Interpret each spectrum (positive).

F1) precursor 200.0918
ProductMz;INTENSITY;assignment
121.0648;0.50;C8H9O+ (loss of CH5NO3)
123.0441;0.14;C7H7O2+ (loss of C2H7NO2)
126.0914;0.21;C7H12NO+ (loss of C2H2O3)
137.0598;0.31;C8H9O2+ (loss of CH5NO2)
154.0863;1.00;C8H12NO2+ (loss of CH2O2)
165.0547;0.66;C9H9O3+ (loss of H2O + NH3)
176.9808;0.74;
182.0810;0.23;C9H12NO3+ (loss of H2O)
183.0646;0.50;C9H11O4+ (loss of NH3)
200.0915;0.30;precursor
Assignment: Ion formula C9H14NO4+; adduct and structure open. Observed at 0.6 min.

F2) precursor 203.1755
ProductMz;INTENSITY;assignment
56.9653;0.19;
84.0809;1.00;C5H10N+ (loss of C5H13NO2)
84.9598;0.34;
86.0965;0.53;C5H12N+ (loss of C5H11NO2)
102.0914;0.61;C5H12NO+ (loss of C5H11NO)
132.1019;0.50;C6H14NO2+ (loss of C4H9N)
168.1384;0.62;C10H18NO+ (loss of H2O + NH3)
185.0121;0.21;
185.1649;0.65;C10H21N2O+ (loss of H2O)
186.1491;0.19;C10H20NO2+ (loss of NH3)
Assignment: Ion formula C10H23N2O2+; adduct and structure open. Observed at 0.6 min.

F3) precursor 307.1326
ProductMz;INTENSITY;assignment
56.0500;0.60;C3H6N+
57.0704;0.13;C4H9+
88.0216;0.15;C3H6NS+
98.0964;0.15;
134.0271;1.00;C4H8NO2S+ (loss of C8H15NO3)
160.0428;0.16;C6H10NO2S+ (loss of C6H13NO3)
186.1125;0.28;C9H16NO3+ (loss of C3H7NO2S)
223.0750;0.61;C7H15N2O4S+ (loss of C5H8O)
249.0422;0.13;
307.1313;0.45;precursor
Assignment: Level 3: C12H22N2O5S | [M+H]+ | CCCCC(=O)NC(CCSCC(N)C(=O)O)C(=O)O or isomer. Observed at 0.7 min.

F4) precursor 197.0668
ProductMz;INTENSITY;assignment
95.0604;0.27;C5H7N2+ (loss of C2H2N2O3)
112.0869;0.15;
140.0455;0.48;C5H6N3O2+ (loss of C2H3NO)
146.0600;0.03;
150.0551;0.14;
158.0562;0.08;C5H8N3O3+ (loss of C2HN)
174.9850;0.20;
178.1342;0.04;
179.0817;0.06;
197.0669;1.00;precursor
Assignment: Likely formula C7H8N4O3 ([M+H]+, ion C7H9N4O3+). Observed at 0.7 min.
Structure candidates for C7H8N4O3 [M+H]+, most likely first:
- 0.12 1,7-dimethyluric acid, Cn1c(=O)[nH]c2[nH]c(=O)n(C)c2c1=O
- 0.06 1,9-dimethyluric acid, Cn1c(=O)[nH]c2c([nH]c(=O)n2C)c1=O
- 0.04 1,3-dimethyluric acid, Cn1c(=O)c2[nH]c(=O)[nH]c2n(C)c1=O
- 0.78 not listed

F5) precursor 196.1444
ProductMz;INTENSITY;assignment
89.0597;0.19;
95.0604;1.00;C5H7N2+ (loss of C5H11NO)
112.0869;0.56;C5H10N3+ (loss of C5H8O)
133.0857;0.04;
140.0455;0.29;
146.0600;0.05;
150.0550;0.27;
158.0562;0.05;
178.1340;0.17;C10H16N3+ (loss of H2O)
196.1448;0.46;precursor
Assignment: Likely formula C10H17N3O ([M+H]+, ion C10H18N3O+). Likely class: Fatty Acyls. Observed at 0.7 min.

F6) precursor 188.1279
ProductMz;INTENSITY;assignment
57.0339;0.06;C3H5O+ (loss of C6H13NO2)
69.0702;0.03;C5H9+ (loss of C4H9NO3)
86.0965;1.00;C5H12N+ (loss of C4H6O3)
104.1070;0.04;
132.1019;0.21;C6H14NO2+ (loss of C3H4O)
142.1227;0.24;C8H16NO+ (loss of CH2O2)
Assignment: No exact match. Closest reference: Leu-C7:0, CCCCCCC(=O)NC(CC(C)C)C(=O)O ([M+H]+ 244.1907), shifted by -56.0626 (-C4H8). Likely C9H17NO3, observed as [M+H]+. Treat the relationship as a lead only. Observed at 2.7 min.

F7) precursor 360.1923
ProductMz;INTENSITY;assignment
70.0654;1.00;C4H8N+
86.0965;0.28;C5H12N+
110.0713;0.27;C5H8N3+
116.0707;0.24;C5H10NO2+
120.0809;0.35;C8H10N+
124.0870;0.41;C6H10N3+
201.1237;0.18;C9H17N2O3+ (loss of C10H9NO)
213.1235;0.53;C10H17N2O3+ (loss of C9H9NO)
217.1338;0.35;C13H17N2O+ (loss of C6H9NO3)
245.1284;0.27;C14H17N2O2+ (loss of C5H9NO2)
Assignment: Likely formula C19H25N3O4 ([M+H]+, ion C19H26N3O4+). Likely class: Polypeptides. Observed at 2.8 min.
Structure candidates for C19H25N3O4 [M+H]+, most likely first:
- 0.49 Phe-Pro-Pro, NC(Cc1ccccc1)C(=O)N1CCCC1C(=O)N1CCCC1C(=O)O
- 0.08 Pro-Phe-Pro, O=C(NC(Cc1ccccc1)C(=O)N1CCCC1C(=O)O)C1CCCN1
- 0.43 not listed

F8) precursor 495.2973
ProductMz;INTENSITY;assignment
84.0809;0.18;C5H10N+
98.0965;0.09;C6H12N+
100.0757;0.23;C5H10NO+
112.1121;0.27;C7H14N+
155.1180;0.21;C8H15N2O+
225.0912;0.10;C15H13O2+
271.1302;0.09;C15H17N3O2+•
466.2706;0.23;C27H36N3O4+ (loss of CH3N)
478.2705;0.09;C28H36N3O4+ (loss of NH3)
495.2971;1.00;precursor
Assignment: Likely formula C28H38N4O4 ([M+H]+, ion C28H39N4O4+). Likely class: Macrolactams. Observed at 2.9 min.
Structure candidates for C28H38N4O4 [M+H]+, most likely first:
- 0.18 O=C1CC2NCCCNCCCCN(CCCN1)C(=O)CCc1ccc(O)c(c1)Oc1ccc2cc1 (in silico)
- 0.82 not listed

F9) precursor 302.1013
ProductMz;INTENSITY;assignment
107.0492;0.57;C7H7O+ (loss of C9H9NO4)
108.0444;0.03;
136.0394;1.00;C7H6NO2+ (loss of C9H10O3)
154.0500;0.35;C7H8NO3+ (loss of C9H8O2)
257.1284;0.16;
Assignment: Likely formula C16H15NO5 ([M+H]+, ion C16H16NO5+). Observed at 3.3 min.

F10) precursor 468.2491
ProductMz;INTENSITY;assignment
83.0856;0.18;C6H11+
108.0807;0.29;C7H10N+
120.0807;0.68;C8H10N+
168.1019;0.63;C9H14NO2+
194.1048;0.61;C10H14N2O2+•
297.1590;0.32;C18H21N2O2+ (loss of C8H13NO3)
321.1805;0.22;C17H25N2O4+ (loss of C9H9NO)
325.1543;0.58;C19H21N2O3+ (loss of C7H13NO2)
343.1652;0.52;C19H23N2O4+ (loss of C7H11NO)
468.2490;1.00;precursor
Assignment: Best ion formula, uncertain: C26H34N3O5+. Observed at 3.8 min.

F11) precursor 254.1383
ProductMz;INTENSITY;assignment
145.1011;0.18;C11H13+ (loss of C2H7NO4)
163.0754;0.23;C10H11O2+ (loss of C3H9NO2)
173.0960;0.07;C12H13O+ (loss of CH7NO3)
191.1066;1.00;C12H15O2+ (loss of CH5NO2)
192.1098;0.06;
219.1018;0.95;C13H15O3+ (loss of H2O + NH3)
220.1049;0.05;
254.1386;0.40;precursor
Assignment: Ion formula C13H20NO4+; adduct and structure open. Likely class: Phenylpropanoic acids. Observed at 3.8 min.

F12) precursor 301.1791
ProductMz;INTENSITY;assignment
97.0648;0.30;C6H9O+
121.0648;1.00;C8H9O+ (loss of C11H16O2)
135.0804;0.30;C9H11O+ (loss of C10H14O2)
147.0804;0.53;C10H11O+ (loss of C9H14O2)
149.0961;0.47;C10H13O+ (loss of C9H12O2)
173.0961;0.45;C12H13O+ (loss of C7H12O2)
187.1116;0.19;C13H15O+ (loss of C6H10O2)
265.1584;0.32;C19H21O+ (loss of 2 H2O)
283.1688;0.69;C19H23O2+ (loss of H2O)
301.1794;0.24;precursor
Assignment: Likely formula C19H24O3 ([M+H]+, ion C19H25O3+). Likely class: Steroids and steroid derivatives. Observed at 3.8 min.
Structure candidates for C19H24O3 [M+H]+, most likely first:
- 0.15 CC12C=CC(=O)C=C1CCC1C2C(O)CC2(C)C(=O)CCC12
- 0.04 CC12C=CC(=O)CC1=CC(O)C1C2CCC2(C)C(=O)CCC12
- 0.03 CC12C=CC(=O)C=C1CCC1C2CC(O)C2(C)C(=O)CCC12
- 0.03 14-Hydroxyandrosta-1,4-diene-3,17-dione, CC12C=CC(=O)C=C1CCC1C2CCC2(C)C(=O)CCC12O
- 0.75 not listed

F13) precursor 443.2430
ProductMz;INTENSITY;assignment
72.0810;0.61;
81.0700;0.88;C6H9+
83.0857;0.66;C6H11+
93.0698;0.60;C7H9+
95.0491;0.99;C6H7O+
95.0855;1.00;C7H11+
99.0805;0.52;C6H11O+
109.1012;0.58;C8H13+
119.0856;0.56;C9H11+
145.1012;0.56;C11H13+
Assignment: Ion formula C26H35O6+; adduct and structure open. Observed at 4.8 min.

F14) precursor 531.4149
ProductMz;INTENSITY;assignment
73.0286;0.07;C3H5O2+
84.0808;0.05;C5H10N+
85.0285;0.08;C4H5O2+
87.0441;0.04;
89.0597;0.17;
98.0964;0.28;C6H12N+
102.0675;0.03;
133.0859;0.08;
157.1336;1.00;C8H17N2O+
531.4156;0.08;precursor
Assignment: Ion formula C32H55N2O4+; adduct and structure open. Observed at 5.3 min.

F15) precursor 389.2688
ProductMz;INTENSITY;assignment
95.0855;0.11;C7H11+
107.0855;0.14;C8H11+
121.1011;0.10;C9H13+
147.1167;0.14;C11H15+
215.1795;0.39;C16H23+ (loss of C8H14O4)
325.2522;1.00;C23H33O+ (loss of CH2O2 + H2O)
326.2555;0.10;
335.2365;0.14;C24H31O+ (loss of 3 H2O)
353.2476;0.25;C24H33O2+ (loss of 2 H2O)
371.2584;0.28;C24H35O3+ (loss of H2O)
Assignment: Level 3: related to the [M+H-H2O]+ ion of a known compound, CC(C=CC(=O)O)C1CCC2C3CCC4CC(O)CCC4(C)C3CC(O)C12C, with +O (+15.9949 Da). Ion formula C24H37O4+. The scaffold is a hypothesis. Observed at 5.4 min.

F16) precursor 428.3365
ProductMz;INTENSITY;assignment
81.0700;0.08;C6H9+
84.0809;0.09;C5H10N+
86.0964;0.12;C5H12N+
95.0855;0.09;C7H11+
296.2572;0.06;C18H34NO2+ (loss of C6H12O3)
364.3210;0.18;C23H42NO2+ (loss of CH2O2 + H2O)
382.3316;1.00;C23H44NO3+ (loss of CH2O2)
383.3341;0.09;
410.3266;0.07;C24H44NO4+ (loss of H2O)
428.3376;0.55;precursor
Assignment: Likely formula C24H45NO5 ([M+H]+, ion C24H46NO5+). Likely class: Carboxylic acids and derivatives. Observed at 5.5 min.
Structure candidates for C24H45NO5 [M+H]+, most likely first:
- 0.16 CCC(C)C(NC(=O)CCCCCCCCCCCCCCCCC(=O)O)C(=O)O (in silico)
- 0.04 CC(C)CC(NC(=O)CCCCCCCCCCCCCCCCC(=O)O)C(=O)O (in silico)
- 0.80 not listed

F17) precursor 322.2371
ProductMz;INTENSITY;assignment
62.0604;0.28;C2H8NO+
81.0700;0.06;C6H9+
86.0965;0.52;C5H12N+
112.0756;0.12;C6H10NO+
195.1375;0.06;C12H19O2+ (loss of C7H13NO)
248.1643;0.10;C15H22NO2+ (loss of C4H10O)
263.1614;0.06;
276.2318;0.15;C18H30NO+ (loss of CH2O2)
304.2264;0.20;C19H30NO2+ (loss of H2O)
322.2376;1.00;precursor
Assignment: Best ion formula, uncertain: C19H32NO3+. Observed at 5.6 min.
Structure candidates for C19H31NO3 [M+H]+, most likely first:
- 0.07 CC(C)CNCC1C(=O)OC2CC3(C)CCCC(C)C34OC4C21
- 0.03 CC(C)CNCC1C(=O)OC2CC3(C)CCCC4(CO4)C3CC21
- 0.90 not listed

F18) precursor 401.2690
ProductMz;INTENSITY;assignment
109.1012;0.14;
145.1012;0.38;C11H13+
159.1168;0.36;C12H15+
197.1324;0.17;C15H17+
213.1637;0.17;C16H21+ (loss of C9H16O4)
319.2416;0.40;C24H31+ (loss of CH6O4)
337.2522;1.00;C24H33O+ (loss of CH2O2 + H2O)
347.2370;0.16;C25H31O+ (loss of 3 H2O)
365.2475;0.36;C25H33O2+ (loss of 2 H2O)
383.2581;0.56;C25H35O3+ (loss of H2O)
Assignment: Level 3: related to the [M+H-H2O]+ ion of 3-alpha-7-beta-12-keto, CC(CCC(=O)O)C1CCC2C3C(O)CC4CC(O)CCC4(C)C3CC(=O)C12C, with +C (+12.0000 Da). That gives C25H37O4+. The scaffold is a hypothesis. Observed at 5.7 min.

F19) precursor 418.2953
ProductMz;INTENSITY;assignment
105.0699;0.20;C8H9+
119.0855;0.28;C9H11+
133.1011;0.16;
145.1011;0.17;C11H13+
161.1325;0.62;C12H17+
319.2417;0.20;C24H31+ (loss of CH9NO4)
337.2522;0.58;C24H33O+ (loss of CH7NO3)
365.2475;0.29;C25H33O2+ (loss of 2 H2O + NH3)
383.2581;1.00;C25H35O3+ (loss of H2O + NH3)
401.2686;0.16;C25H37O4+ (loss of NH3)
Assignment: Ion formula C25H40NO4+; adduct and structure open. Observed at 5.7 min.

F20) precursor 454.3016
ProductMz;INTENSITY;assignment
57.0704;0.05;C4H9+
62.0605;0.05;
98.9842;0.05;
117.0546;0.10;C5H9O3+
155.0104;0.15;
171.1380;1.00;C10H19O2+
199.1692;0.06;C12H23O2+
312.2609;0.17;
349.1723;0.17;
367.1828;0.29;
Assignment: Likely formula C21H40O9 ([M+NH4]+, ion C21H44NO9+). Observed at 5.7 min.
Structure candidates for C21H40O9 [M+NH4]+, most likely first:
- 0.12 CCCCCCCC(=O)OCCOCCOCCOCCOCCOCCC(=O)O
- 0.06 CCCCC(CC)C(=O)OCCOCCOCCOCCOCCOCCC(=O)O
- 0.04 CCCCCCCC(=O)OCCOCCOCCOCCOCCOCC(=O)OC
- 0.78 not listed

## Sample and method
Sample origin: Homo sapiens
Acquired on: Q Exactive
Study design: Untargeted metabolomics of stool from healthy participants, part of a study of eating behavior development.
Method: C18 RP-UHPLC, Q Exactive, positive mode
Material: stool
Clinical group: healthy
Extract: ethanol-water (9:1)
Project: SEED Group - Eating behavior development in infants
Keywords: Metabolomics
Accession: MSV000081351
